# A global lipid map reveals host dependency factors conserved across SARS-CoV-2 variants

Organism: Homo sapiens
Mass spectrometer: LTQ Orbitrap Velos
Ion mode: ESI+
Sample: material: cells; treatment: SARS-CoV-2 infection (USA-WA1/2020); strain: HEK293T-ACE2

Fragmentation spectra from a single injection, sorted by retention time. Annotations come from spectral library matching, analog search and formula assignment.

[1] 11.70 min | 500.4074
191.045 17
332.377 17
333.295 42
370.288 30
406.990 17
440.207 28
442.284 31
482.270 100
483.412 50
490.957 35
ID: Unknown.

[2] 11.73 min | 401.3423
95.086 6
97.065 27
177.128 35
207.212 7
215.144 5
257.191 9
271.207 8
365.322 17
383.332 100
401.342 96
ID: C27H44O2, [M+H]+: 7-alpha-hydroxy-4-cholesten-3-one or an isomer (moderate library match). CC(C)CCCC(C)C1CCC2C3C(O)CC4=CC(=O)CCC4(C)C3CCC12C Ambiguous: 7alpha-Hydroxy-4-cholesten-3-one (CC(C)CCCC(C)C1CCC2C3C(O)C=C4CC(=O)CCC4(C)C3CCC12C) fits too.
Peak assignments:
  401.342 = C27H45O2+ (precursor)
  383.332 = C27H43O+ loss of H2O
  365.322 = C27H41+ loss of 2 H2O
  271.207 = C19H27O+
  257.191 = C18H25O+
  207.212 = C15H27+
  177.128 = C12H17O+
  97.065 = C6H9O+
  95.086 = C7H11+

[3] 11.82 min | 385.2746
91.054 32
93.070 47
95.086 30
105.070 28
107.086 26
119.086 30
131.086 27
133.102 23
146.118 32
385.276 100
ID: Ion formula C25H37O3+; adduct and structure open.
Peak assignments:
  385.276 = C25H37O3+ (precursor)
  133.102 = C10H13+
  131.086 = C10H11+
  119.086 = C9H11+
  107.086 = C8H11+
  105.070 = C8H9+
  95.086 = C7H11+
  93.070 = C7H9+
  91.054 = C7H7+

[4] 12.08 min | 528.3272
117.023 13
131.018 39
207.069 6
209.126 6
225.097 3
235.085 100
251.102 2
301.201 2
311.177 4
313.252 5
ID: Not annotated.

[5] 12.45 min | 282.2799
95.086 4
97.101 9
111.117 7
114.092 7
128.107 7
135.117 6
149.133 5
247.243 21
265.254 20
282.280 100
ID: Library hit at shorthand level: FA 18:1 amide | C18H35NO | [M+H]+. Double-bond position and branching are not determined.
Peak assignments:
  282.280 = C18H36NO+ (precursor)
  265.254 = C18H33O+ loss of NH3
  247.243 = C18H31+ loss of H2O + NH3
  149.133 = C11H17+
  135.117 = C10H15+
  128.107 = C7H14NO+
  114.092 = C6H12NO+
  111.117 = C8H15+
  97.101 = C7H13+
  95.086 = C7H11+

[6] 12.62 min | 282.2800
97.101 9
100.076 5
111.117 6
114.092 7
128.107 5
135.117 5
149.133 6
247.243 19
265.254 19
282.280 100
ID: Lipid FA 18:1 amide (C18H35NO, [M+H]+), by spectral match.
Peak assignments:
  282.280 = C18H36NO+ (precursor)
  265.254 = C18H33O+ loss of NH3
  247.243 = C18H31+ loss of H2O + NH3
  149.133 = C11H17+
  135.117 = C10H15+
  128.107 = C7H14NO+
  114.092 = C6H12NO+
  111.117 = C8H15+
  100.076 = C5H10NO+
  97.101 = C7H13+

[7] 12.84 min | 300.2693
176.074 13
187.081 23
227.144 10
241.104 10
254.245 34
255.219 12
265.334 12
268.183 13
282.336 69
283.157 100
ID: No annotation.

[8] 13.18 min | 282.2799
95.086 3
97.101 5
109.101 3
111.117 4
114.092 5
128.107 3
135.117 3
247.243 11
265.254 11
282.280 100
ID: C18H35NO, seen as [M+H]+: FA 18:1 amide.
Peak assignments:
  282.280 = C18H36NO+ (precursor)
  265.254 = C18H33O+ loss of NH3
  247.243 = C18H31+ loss of H2O + NH3
  135.117 = C10H15+
  128.107 = C7H14NO+
  114.092 = C6H12NO+
  111.117 = C8H15+
  109.101 = C8H13+
  97.101 = C7H13+
  95.086 = C7H11+

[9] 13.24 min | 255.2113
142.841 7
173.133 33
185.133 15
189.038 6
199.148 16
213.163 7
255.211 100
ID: Ion formula C19H27+; adduct and structure open.
Peak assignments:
  255.211 = C19H27+ (precursor)
  199.148 = C15H19+ loss of C4H8
  185.133 = C14H17+ loss of C5H10
  173.133 = C13H17+ loss of C6H10

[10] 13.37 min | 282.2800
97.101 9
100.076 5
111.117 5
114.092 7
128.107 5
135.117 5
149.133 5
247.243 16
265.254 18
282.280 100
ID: [M+H]+ of FA 18:1 amide, C18H35NO; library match, given at the level the spectrum supports. The chain is known only by its carbons and double bonds.
Peak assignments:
  282.280 = C18H36NO+ (precursor)
  265.254 = C18H33O+ loss of NH3
  247.243 = C18H31+ loss of H2O + NH3
  149.133 = C11H17+
  135.117 = C10H15+
  128.107 = C7H14NO+
  114.092 = C6H12NO+
  111.117 = C8H15+
  100.076 = C5H10NO+
  97.101 = C7H13+

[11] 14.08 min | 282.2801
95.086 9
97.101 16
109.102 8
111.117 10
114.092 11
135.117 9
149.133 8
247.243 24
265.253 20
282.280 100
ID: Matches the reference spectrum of FA 18:1 amide: C18H35NO, ion [M+H]+. Compound class: fatty acid amide.
Peak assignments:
  282.280 = C18H36NO+ (precursor)
  265.253 = C18H33O+ loss of NH3
  247.243 = C18H31+ loss of H2O + NH3
  149.133 = C11H17+
  135.117 = C10H15+
  114.092 = C6H12NO+
  111.117 = C8H15+
  109.102 = C8H13+
  97.101 = C7H13+
  95.086 = C7H11+

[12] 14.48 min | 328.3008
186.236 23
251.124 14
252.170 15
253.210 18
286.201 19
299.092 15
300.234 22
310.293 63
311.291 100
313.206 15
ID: No confident match or formula.

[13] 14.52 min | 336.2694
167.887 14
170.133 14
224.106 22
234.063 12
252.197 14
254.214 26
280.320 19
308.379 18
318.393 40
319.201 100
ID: Unknown.

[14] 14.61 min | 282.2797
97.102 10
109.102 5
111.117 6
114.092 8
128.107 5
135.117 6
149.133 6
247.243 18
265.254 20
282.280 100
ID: FA 18:1 amide, C18H35NO, [M+H]+ (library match). Class: fatty acid amide.
Peak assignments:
  282.280 = C18H36NO+ (precursor)
  265.254 = C18H33O+ loss of NH3
  247.243 = C18H31+ loss of H2O + NH3
  149.133 = C11H17+
  135.117 = C10H15+
  128.107 = C7H14NO+
  114.092 = C6H12NO+
  111.117 = C8H15+
  109.102 = C8H13+
  97.102 = C7H13+

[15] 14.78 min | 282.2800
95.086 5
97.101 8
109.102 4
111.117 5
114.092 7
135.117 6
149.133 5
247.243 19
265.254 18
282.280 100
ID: [M+H]+ of FA 18:1 amide, C18H35NO; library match, given at the level the spectrum supports.
Peak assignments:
  282.280 = C18H36NO+ (precursor)
  265.254 = C18H33O+ loss of NH3
  247.243 = C18H31+ loss of H2O + NH3
  149.133 = C11H17+
  135.117 = C10H15+
  114.092 = C6H12NO+
  111.117 = C8H15+
  109.102 = C8H13+
  97.101 = C7H13+
  95.086 = C7H11+

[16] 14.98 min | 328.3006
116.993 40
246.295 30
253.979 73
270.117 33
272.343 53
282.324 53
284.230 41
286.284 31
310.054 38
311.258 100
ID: No confident match or formula.

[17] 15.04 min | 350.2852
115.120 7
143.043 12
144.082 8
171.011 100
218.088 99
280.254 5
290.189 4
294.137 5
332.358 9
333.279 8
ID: Unknown.

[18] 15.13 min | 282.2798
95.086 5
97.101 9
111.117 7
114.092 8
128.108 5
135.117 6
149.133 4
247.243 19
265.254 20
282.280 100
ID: [M+H]+ of FA 18:1 amide, C18H35NO; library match, given at the level the spectrum supports.
Peak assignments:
  282.280 = C18H36NO+ (precursor)
  265.254 = C18H33O+ loss of NH3
  247.243 = C18H31+ loss of H2O + NH3
  149.133 = C11H17+
  135.117 = C10H15+
  128.108 = C7H14NO+
  114.092 = C6H12NO+
  111.117 = C8H15+
  97.101 = C7H13+
  95.086 = C7H11+

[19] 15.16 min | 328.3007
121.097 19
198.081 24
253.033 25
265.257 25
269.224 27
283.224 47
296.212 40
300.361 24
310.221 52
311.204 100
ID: Unknown.

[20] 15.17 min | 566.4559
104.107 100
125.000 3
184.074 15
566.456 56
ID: Ion formula C30H65NO6P+; adduct and structure open. Likely class: Glycerophospholipids.
Peak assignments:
  566.456 = C30H65NO6P+ (precursor)
  184.074 = C5H15NO4P+
  104.107 = C5H14NO+

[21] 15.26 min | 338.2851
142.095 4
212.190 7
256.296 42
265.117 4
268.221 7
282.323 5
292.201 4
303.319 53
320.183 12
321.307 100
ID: Unknown.

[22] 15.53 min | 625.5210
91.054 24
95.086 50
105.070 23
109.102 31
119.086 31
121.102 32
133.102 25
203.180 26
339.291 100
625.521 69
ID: C41H69O4+; most likely C41H70O5 as [M+H-H2O]+. No structure assigned. Likely class: Glycerolipids.
Peak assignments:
  625.521 = C41H69O4+ (precursor)
  339.291 = C21H39O3+
  203.180 = C15H23+
  133.102 = C10H13+
  121.102 = C9H13+
  119.086 = C9H11+
  109.102 = C8H13+
  105.070 = C8H9+
  95.086 = C7H11+
  91.054 = C7H7+

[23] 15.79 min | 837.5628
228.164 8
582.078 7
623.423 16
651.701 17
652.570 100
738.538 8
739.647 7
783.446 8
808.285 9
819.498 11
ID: Unassigned.

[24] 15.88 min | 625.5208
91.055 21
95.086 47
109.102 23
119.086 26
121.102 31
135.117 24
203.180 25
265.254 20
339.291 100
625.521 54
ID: Ion formula C41H69O4+; adduct and structure open. Likely class: Glycerolipids.
Peak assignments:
  625.521 = C41H69O4+ (precursor)
  339.291 = C21H39O3+
  265.254 = C18H33O+
  203.180 = C15H23+
  135.117 = C10H15+
  121.102 = C9H13+
  119.086 = C9H11+
  109.102 = C8H13+
  95.086 = C7H11+
  91.055 = C7H7+

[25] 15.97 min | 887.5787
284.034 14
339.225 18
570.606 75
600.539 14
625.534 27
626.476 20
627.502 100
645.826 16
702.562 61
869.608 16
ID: Not annotated.

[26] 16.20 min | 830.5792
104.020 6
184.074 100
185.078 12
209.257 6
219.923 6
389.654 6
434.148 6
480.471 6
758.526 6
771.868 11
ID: No confident match or formula.

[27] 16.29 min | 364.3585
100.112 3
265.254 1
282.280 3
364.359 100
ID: C24H46NO+; most likely C24H45NO as [M+H]+. No structure assigned.
Peak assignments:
  364.359 = C24H46NO+ (precursor)
  282.280 = C18H36NO+ loss of C6H10
  265.254 = C18H33O+ loss of C6H13N
  100.112 = C6H14N+

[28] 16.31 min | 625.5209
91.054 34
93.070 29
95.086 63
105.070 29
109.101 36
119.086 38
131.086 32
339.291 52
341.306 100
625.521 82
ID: Ion formula C41H69O4+; adduct and structure open. Likely class: Glycerolipids.
Peak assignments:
  625.521 = C41H69O4+ (precursor)
  341.306 = C21H41O3+
  339.291 = C21H39O3+
  131.086 = C10H11+
  119.086 = C9H11+
  109.101 = C8H13+
  105.070 = C8H9+
  95.086 = C7H11+
  93.070 = C7H9+
  91.054 = C7H7+

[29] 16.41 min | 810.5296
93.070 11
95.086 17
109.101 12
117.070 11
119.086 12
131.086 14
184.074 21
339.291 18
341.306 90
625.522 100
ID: Lipid: PS 38:5 (C44H76NO10P, [M+H]+).
Peak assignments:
  625.522 = C41H69O4+
  341.306 = C21H41O3+
  339.291 = C21H39O3+
  131.086 = C10H11+
  119.086 = C9H11+
  117.070 = C9H9+
  109.101 = C8H13+
  95.086 = C7H11+
  93.070 = C7H9+

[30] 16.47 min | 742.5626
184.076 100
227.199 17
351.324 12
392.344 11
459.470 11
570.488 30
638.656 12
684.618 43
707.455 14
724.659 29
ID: No confident match or formula.

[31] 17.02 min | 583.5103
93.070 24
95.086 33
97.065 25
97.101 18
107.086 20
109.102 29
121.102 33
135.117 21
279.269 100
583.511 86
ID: Tentative composition C39H67O3+.
Peak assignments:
  583.511 = C39H67O3+ (precursor)
  279.269 = C19H35O+
  135.117 = C10H15+
  121.102 = C9H13+
  109.102 = C8H13+
  107.086 = C8H11+
  97.101 = C7H13+
  97.065 = C6H9O+
  95.086 = C7H11+
  93.070 = C7H9+

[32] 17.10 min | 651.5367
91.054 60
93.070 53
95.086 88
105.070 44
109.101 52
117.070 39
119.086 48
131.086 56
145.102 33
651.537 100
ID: C43H71O4+; most likely C43H72O5 as [M+H-H2O]+. No structure assigned. Likely class: Glycerolipids.
Peak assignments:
  651.537 = C43H71O4+ (precursor)
  145.102 = C11H13+
  131.086 = C10H11+
  119.086 = C9H11+
  117.070 = C9H9+
  109.101 = C8H13+
  105.070 = C8H9+
  95.086 = C7H11+
  93.070 = C7H9+
  91.054 = C7H7+

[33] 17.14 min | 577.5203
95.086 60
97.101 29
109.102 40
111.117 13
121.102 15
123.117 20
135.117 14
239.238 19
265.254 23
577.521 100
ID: Ion formula C37H69O4+; adduct and structure open. Likely class: Glycerolipids.
Peak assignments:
  577.521 = C37H69O4+ (precursor)
  265.254 = C18H33O+
  239.238 = C16H31O+
  135.117 = C10H15+
  123.117 = C9H15+
  121.102 = C9H13+
  111.117 = C8H15+
  109.102 = C8H13+
  97.101 = C7H13+
  95.086 = C7H11+

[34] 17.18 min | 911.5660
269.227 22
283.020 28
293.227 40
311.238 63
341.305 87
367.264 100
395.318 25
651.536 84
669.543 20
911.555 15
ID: C49H84O13P+; most likely C49H83O13P as [M+H]+. No structure assigned. Likely class: Glycerophospholipids.
Peak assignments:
  651.536 = C43H71O4+
  395.318 = C24H43O4+
  367.264 = C25H35O2+
  341.305 = C21H41O3+
  311.238 = C22H31O+
  293.227 = C22H29+
  269.227 = C20H29+

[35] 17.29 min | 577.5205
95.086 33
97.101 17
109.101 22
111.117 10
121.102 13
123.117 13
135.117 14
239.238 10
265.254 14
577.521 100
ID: Ion formula C37H69O4+; adduct and structure open. Likely class: Glycerolipids.
Peak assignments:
  577.521 = C37H69O4+ (precursor)
  265.254 = C18H33O+
  239.238 = C16H31O+
  135.117 = C10H15+
  123.117 = C9H15+
  121.102 = C9H13+
  111.117 = C8H15+
  109.101 = C8H13+
  97.101 = C7H13+
  95.086 = C7H11+

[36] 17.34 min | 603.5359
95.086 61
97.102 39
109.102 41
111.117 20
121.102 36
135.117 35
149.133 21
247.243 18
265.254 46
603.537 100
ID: C39H71O4+; most likely C39H72O5 as [M+H-H2O]+. No structure assigned. Likely class: Glycerolipids.
Peak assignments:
  603.537 = C39H71O4+ (precursor)
  265.254 = C18H33O+
  247.243 = C18H31+
  149.133 = C11H17+
  135.117 = C10H15+
  121.102 = C9H13+
  111.117 = C8H15+
  109.102 = C8H13+
  97.102 = C7H13+
  95.086 = C7H11+

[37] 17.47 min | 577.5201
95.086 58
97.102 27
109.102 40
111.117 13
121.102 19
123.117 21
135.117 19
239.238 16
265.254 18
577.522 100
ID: Ion formula C37H69O4+; adduct and structure open. Likely class: Glycerolipids.
Peak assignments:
  577.522 = C37H69O4+ (precursor)
  265.254 = C18H33O+
  239.238 = C16H31O+
  135.117 = C10H15+
  123.117 = C9H15+
  121.102 = C9H13+
  111.117 = C8H15+
  109.102 = C8H13+
  97.102 = C7H13+
  95.086 = C7H11+

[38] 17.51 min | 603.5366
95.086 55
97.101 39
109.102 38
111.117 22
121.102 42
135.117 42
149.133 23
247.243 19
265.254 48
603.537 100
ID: C39H71O4+; most likely C39H72O5 as [M+H-H2O]+. No structure assigned. Likely class: Glycerolipids.
Peak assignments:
  603.537 = C39H71O4+ (precursor)
  265.254 = C18H33O+
  247.243 = C18H31+
  149.133 = C11H17+
  135.117 = C10H15+
  121.102 = C9H13+
  111.117 = C8H15+
  109.102 = C8H13+
  97.101 = C7H13+
  95.086 = C7H11+
